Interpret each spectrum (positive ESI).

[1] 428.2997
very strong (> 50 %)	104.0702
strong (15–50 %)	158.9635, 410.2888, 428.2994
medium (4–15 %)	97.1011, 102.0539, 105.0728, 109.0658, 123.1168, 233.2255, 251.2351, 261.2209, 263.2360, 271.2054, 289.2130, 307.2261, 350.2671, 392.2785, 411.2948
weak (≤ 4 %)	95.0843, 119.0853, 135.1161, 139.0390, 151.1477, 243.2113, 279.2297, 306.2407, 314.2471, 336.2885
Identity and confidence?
Ion formula probably C23H42NO6+. Elutes at 5.4 min.
Fragment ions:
- 428.2994 C23H42NO6+ (precursor)
- 410.2888 C23H40NO5+ loss of H2O
- 392.2785 C23H38NO4+ loss of 2 H2O
- 350.2671 C21H36NO3+ loss of C2H6O3
- 307.2261 C19H31O3+
- 263.2360 C18H31O+
- 261.2209 C18H29O+
- 251.2351 C17H31O+
- 233.2255 C17H29+
- 123.1168 C9H15+
- 104.0702 C4H10NO2+
- 102.0539 C4H8NO2+
- 97.1011 C7H13+

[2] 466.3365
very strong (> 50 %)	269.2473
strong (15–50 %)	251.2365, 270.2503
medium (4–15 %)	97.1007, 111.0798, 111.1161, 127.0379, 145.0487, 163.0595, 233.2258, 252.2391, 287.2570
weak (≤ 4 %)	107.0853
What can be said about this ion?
Ion C23H48NO8+, likely [M+NH4]+ of C23H44O8; structure open. Elutes at 5.6 min.
Fragment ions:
- 287.2570 C17H35O3+
- 269.2473 C17H33O2+
- 251.2365 C17H31O+
- 233.2258 C17H29+
- 163.0595 C6H11O5+
- 145.0487 C6H9O4+
- 127.0379 C6H7O3+
- 111.1161 C8H15+
- 111.0798 C7H11O+
- 97.1007 C7H13+

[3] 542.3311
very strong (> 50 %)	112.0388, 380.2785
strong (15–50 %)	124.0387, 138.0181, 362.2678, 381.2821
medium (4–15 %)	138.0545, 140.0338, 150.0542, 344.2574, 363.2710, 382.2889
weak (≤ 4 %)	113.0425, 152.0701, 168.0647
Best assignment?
Ion C28H48NO9+, likely [M+H]+ of C28H47NO9; structure open. Elutes at 5.7 min.
Fragment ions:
- 380.2785 C22H38NO4+
- 362.2678 C22H36NO3+
- 344.2574 C22H34NO2+
- 150.0542 C8H8NO2+
- 140.0338 C6H6NO3+
- 138.0545 C7H8NO2+
- 138.0181 C6H4NO3+
- 124.0387 C6H6NO2+
- 112.0388 C5H6NO2+

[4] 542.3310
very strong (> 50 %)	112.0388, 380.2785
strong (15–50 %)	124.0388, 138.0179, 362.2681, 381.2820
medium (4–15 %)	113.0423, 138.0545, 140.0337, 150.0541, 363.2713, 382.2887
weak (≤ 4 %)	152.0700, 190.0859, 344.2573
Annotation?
Ion C28H48NO9+, likely [M+H]+ of C28H47NO9; structure open. Elutes at 5.8 min.
Fragment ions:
- 380.2785 C22H38NO4+
- 362.2681 C22H36NO3+
- 150.0541 C8H8NO2+
- 140.0337 C6H6NO3+
- 138.0545 C7H8NO2+
- 138.0179 C6H4NO3+
- 124.0388 C6H6NO2+
- 112.0388 C5H6NO2+

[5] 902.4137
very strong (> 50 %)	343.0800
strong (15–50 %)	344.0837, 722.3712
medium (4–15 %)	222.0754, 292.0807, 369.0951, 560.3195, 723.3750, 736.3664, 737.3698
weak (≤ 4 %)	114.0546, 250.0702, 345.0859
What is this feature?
Unassigned. Elutes at 6.0 min.

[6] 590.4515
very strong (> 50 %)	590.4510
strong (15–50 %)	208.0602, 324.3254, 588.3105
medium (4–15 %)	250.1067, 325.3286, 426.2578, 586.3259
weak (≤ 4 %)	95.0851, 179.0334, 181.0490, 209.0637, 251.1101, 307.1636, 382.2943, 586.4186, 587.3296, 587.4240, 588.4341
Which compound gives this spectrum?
No annotation. Elutes at 6.4 min.

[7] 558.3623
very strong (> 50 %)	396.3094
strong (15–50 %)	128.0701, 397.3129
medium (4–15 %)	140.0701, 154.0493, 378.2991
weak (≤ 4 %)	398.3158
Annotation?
Ion C29H52NO9+, likely [M+H]+ of C29H51NO9; structure open. Elutes at 6.7 min.
Fragment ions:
- 396.3094 C23H42NO4+
- 378.2991 C23H40NO3+
- 154.0493 C7H8NO3+
- 140.0701 C7H10NO2+
- 128.0701 C6H10NO2+
Possible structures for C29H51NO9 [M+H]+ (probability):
- 0.30 Epicoccamide, CC(CCCCCCCCCCCCCCOC1OC(CO)C(O)C(O)C1O)C(O)=C1C(=O)C(C)N(C)C1=O
- 0.70 none of these

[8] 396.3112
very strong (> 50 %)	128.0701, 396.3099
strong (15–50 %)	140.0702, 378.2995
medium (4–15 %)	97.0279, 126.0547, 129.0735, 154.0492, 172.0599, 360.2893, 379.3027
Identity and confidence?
Ion formula C23H42NO4+; adduct and structure open. Elutes at 6.8 min.
Fragment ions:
- 396.3099 C23H42NO4+ (precursor)
- 378.2995 C23H40NO3+ loss of H2O
- 360.2893 C23H38NO2+ loss of 2 H2O
- 172.0599 C7H10NO4+
- 154.0492 C7H8NO3+
- 140.0702 C7H10NO2+
- 128.0701 C6H10NO2+
- 126.0547 C6H8NO2+
- 97.0279 C5H5O2+

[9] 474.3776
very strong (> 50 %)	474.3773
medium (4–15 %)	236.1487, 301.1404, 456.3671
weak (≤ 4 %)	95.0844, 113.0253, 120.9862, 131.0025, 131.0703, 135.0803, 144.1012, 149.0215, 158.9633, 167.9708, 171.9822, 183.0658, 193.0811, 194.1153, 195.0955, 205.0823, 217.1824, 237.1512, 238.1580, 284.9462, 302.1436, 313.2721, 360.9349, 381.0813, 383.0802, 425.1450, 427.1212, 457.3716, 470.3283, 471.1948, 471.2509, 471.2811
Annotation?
Fragments are those of a lyso-DGTS or lyso-DGTA betaine lipid. Mass fits LDGTS 16:0, C26H51NO6, as [M+H]+. The spectrum gives chain length, not branching or attachment site. Elutes at 7.2 min.
Fragment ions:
- 474.3773 C26H52NO6+ (precursor)
- 456.3671 C26H50NO5+ loss of H2O
- 313.2721 C19H37O3+
- 238.1580 C17H20N+
- 236.1487 C10H22NO5+
- 217.1824 C15H23N+•
- 144.1012 C7H14NO2+
- 135.0803 C9H11O+
- 131.0703 C6H11O3+
- 95.0844 C7H11+

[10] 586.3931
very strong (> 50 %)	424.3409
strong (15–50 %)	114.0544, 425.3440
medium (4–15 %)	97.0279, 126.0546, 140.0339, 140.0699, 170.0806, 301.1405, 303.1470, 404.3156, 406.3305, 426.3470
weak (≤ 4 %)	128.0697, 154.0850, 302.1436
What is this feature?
Ion C31H56NO9+, likely [M+H]+ of C31H55NO9; structure open. Elutes at 7.3 min.
Fragment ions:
- 424.3409 C25H46NO4+
- 406.3305 C25H44NO3+
- 404.3156 C25H42NO3+
- 170.0806 C8H12NO3+
- 140.0699 C7H10NO2+
- 140.0339 C6H6NO3+
- 126.0546 C6H8NO2+
- 114.0544 C5H8NO2+
- 97.0279 C5H5O2+
Possible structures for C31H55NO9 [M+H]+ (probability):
- 0.10 epicoccamide D, CC(CCCCCCCCCCCCCCCCOC1OC(CO)C(O)C(O)C1O)C(O)=C1C(=O)C(C)N(C)C1=O
- 0.90 none of these

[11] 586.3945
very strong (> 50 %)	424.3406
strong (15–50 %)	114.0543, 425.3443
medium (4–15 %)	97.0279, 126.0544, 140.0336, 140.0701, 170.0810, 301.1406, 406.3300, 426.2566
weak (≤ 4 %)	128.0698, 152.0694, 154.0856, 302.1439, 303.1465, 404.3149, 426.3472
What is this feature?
Ion C31H56NO9+, likely [M+H]+ of C31H55NO9; structure open. Likely class: Fatty Acyls. Elutes at 7.4 min.
Fragment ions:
- 424.3406 C25H46NO4+
- 406.3300 C25H44NO3+
- 170.0810 C8H12NO3+
- 140.0701 C7H10NO2+
- 140.0336 C6H6NO3+
- 126.0544 C6H8NO2+
- 114.0543 C5H8NO2+
- 97.0279 C5H5O2+
Possible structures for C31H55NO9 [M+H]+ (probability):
- 0.10 epicoccamide D, CC(CCCCCCCCCCCCCCCCOC1OC(CO)C(O)C(O)C1O)C(O)=C1C(=O)C(C)N(C)C1=O
- 0.90 none of these

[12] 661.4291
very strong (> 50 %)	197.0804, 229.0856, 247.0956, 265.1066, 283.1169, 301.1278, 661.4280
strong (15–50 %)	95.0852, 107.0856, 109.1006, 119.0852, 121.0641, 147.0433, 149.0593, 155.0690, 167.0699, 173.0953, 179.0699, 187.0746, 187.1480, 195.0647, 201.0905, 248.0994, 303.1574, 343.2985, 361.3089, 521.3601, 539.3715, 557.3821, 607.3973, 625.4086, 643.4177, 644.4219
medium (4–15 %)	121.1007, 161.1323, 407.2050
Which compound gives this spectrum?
Ion C38H61O9+, likely [M+H]+ of C38H60O9; structure open. Elutes at 7.6 min.
Fragment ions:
- 661.4280 C38H61O9+ (precursor)
- 643.4177 C38H59O8+ loss of H2O
- 625.4086 C38H57O7+ loss of 2 H2O
- 607.3973 C38H55O6+ loss of 3 H2O
- 557.3821 C34H53O6+
- 539.3715 C34H51O5+
- 407.2050 C22H31O7+
- 361.3089 C24H41O2+
- 343.2985 C24H39O+
- 303.1574 C18H23O4+
- 301.1278 C14H21O7+
- 283.1169 C14H19O6+
- 265.1066 C14H17O5+
- 247.0956 C14H15O4+
- 229.0856 C14H13O3+
- 201.0905 C13H13O2+
- 197.0804 C10H13O4+
- 195.0647 C10H11O4+
- 187.1480 C14H19+
- 187.0746 C12H11O2+
- 179.0699 C10H11O3+
- 173.0953 C12H13O+
- 167.0699 C9H11O3+
- 161.1323 C12H17+
- 155.0690 C8H11O3+
- 149.0593 C9H9O2+
- 147.0433 C9H7O2+
- 121.1007 C9H13+
- 121.0641 C8H9O+
- 119.0852 C9H11+
- 109.1006 C8H13+
- 107.0856 C8H11+
- 95.0852 C7H11+

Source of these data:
Source given for the study: culture-fungus
Acquired on: maXis
Method: maXis QTOF LC-MS
Medium: rice
Material: fungal culture extract on rice medium
Dataset: Deep Sea Marine Fungus VLC Fractions
Tags: Fungus, Marine, Solid media, Extracts
Repository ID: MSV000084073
